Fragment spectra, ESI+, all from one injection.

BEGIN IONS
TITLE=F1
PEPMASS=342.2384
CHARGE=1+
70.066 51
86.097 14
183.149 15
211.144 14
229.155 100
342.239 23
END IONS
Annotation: Putatively diprotin A (C17H31N3O4, [M+H]+): CCC(C)C(N)C(=O)N1CCCC1C(=O)NC(C(=O)O)C(C)CC Regioisomers cannot be ruled out by MS2. Retention time: 426 s.

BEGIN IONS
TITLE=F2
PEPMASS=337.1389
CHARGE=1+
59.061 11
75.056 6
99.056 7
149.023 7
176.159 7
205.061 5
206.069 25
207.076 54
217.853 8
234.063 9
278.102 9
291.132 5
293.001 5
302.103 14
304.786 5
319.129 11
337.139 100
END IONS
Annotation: Best ion formula, uncertain: C16H21N2O6+. Estimated probability 0.70. Retention time: 428 s.

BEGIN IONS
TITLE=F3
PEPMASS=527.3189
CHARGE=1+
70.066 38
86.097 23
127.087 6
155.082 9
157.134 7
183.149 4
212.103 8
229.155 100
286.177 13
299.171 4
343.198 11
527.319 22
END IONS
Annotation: Ion C24H43N6O7+, likely [M+H]+ of C24H42N6O7; structure open. Estimated probability 0.99. Retention time: 412 s.

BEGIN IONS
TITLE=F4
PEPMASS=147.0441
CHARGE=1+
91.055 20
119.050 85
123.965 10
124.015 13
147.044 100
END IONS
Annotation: The ion is C9H7O2+. Estimated probability 1.00. Retention time: 400 s.

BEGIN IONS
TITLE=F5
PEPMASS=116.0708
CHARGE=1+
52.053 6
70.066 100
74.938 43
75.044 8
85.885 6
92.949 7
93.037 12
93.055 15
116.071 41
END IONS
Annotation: The ion is C5H10NO2+. Likely class: Carboxylic acids and derivatives. May be an in-source fragment. Estimated probability 0.99. Retention time: 389 s.

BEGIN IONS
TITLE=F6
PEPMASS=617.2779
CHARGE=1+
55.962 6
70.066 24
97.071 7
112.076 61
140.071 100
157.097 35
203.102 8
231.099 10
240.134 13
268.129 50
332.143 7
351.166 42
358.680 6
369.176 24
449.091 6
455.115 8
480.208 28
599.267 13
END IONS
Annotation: Ion C25H41N6O12+, likely [M+H]+ of C25H40N6O12; structure open. Likely class: Polypeptides. Estimated probability 0.97. Retention time: 395 s.
Structure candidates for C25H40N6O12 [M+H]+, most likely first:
  CC(=O)N1CCCC1C(=O)NC(CCC(N)=O)C(=O)NC(C(=O)NC(CCC(=O)O)C(=O)NC(C(=O)O)C(C)O)C(C)O (in silico) (0.19)
  none of these (0.81)

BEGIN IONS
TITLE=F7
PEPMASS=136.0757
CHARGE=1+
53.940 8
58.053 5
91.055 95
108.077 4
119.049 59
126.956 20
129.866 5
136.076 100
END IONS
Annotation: The ion is C8H10NO+. Estimated probability 1.00. Retention time: 422 s.

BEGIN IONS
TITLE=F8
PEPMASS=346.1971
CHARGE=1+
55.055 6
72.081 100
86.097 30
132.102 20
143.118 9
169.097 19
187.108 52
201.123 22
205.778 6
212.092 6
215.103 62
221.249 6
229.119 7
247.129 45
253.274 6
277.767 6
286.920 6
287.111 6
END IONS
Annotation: Ion C15H28N3O6+, likely [M+H]+ of C15H27N3O6; structure open. Likely class: Polypeptides. Estimated probability 0.97. Retention time: 393 s.
Structure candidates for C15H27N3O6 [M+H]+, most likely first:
  Val-Asp-Ile, CCC(C)C(NC(=O)C(CC(=O)O)NC(=O)C(N)C(C)C)C(=O)O (0.09)
  Val-Asp-Leu, CC(C)CC(NC(=O)C(CC(=O)O)NC(=O)C(N)C(C)C)C(=O)O (0.07)
  none of these (0.84)

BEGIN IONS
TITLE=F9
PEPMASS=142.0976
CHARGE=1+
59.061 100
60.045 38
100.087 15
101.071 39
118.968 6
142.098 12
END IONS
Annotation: The ion is C6H12N3O+. Estimated probability 0.98. Retention time: 417 s.

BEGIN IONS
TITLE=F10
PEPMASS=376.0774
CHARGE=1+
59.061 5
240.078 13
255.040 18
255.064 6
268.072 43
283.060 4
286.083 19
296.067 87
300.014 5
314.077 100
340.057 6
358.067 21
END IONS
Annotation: Best ion formula, uncertain: C16H14N3O8+. Estimated probability 0.51. Retention time: 419 s.

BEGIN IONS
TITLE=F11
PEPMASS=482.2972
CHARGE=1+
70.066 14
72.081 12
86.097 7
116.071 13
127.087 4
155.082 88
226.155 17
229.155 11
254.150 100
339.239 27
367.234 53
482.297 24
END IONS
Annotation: Ion C23H40N5O6+, likely [M+H]+ of C23H39N5O6; structure open. Estimated probability 0.97. Retention time: 430 s.

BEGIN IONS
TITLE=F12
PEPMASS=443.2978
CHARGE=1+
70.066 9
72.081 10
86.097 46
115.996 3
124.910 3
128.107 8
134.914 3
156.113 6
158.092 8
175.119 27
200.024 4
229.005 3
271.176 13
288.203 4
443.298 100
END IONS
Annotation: Ion C20H39N6O5+, likely [M+H]+ of C20H38N6O5; structure open. Estimated probability 0.96. Retention time: 424 s.
Structure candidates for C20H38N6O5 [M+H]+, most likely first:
  Leupeptin acid, CC(=O)NC(CC(C)C)C(=O)NC(CC(C)C)C(=O)NC(CCCN=C(N)N)C(=O)O (0.30)
  none of these (0.70)

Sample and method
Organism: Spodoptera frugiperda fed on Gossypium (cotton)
Acquired on: Q Exactive
Preparation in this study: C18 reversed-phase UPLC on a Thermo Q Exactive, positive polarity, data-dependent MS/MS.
Material: larval midgut content
Method: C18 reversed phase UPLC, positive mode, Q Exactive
Project: Massive Cotton pos gutcontent faeces
MassIVE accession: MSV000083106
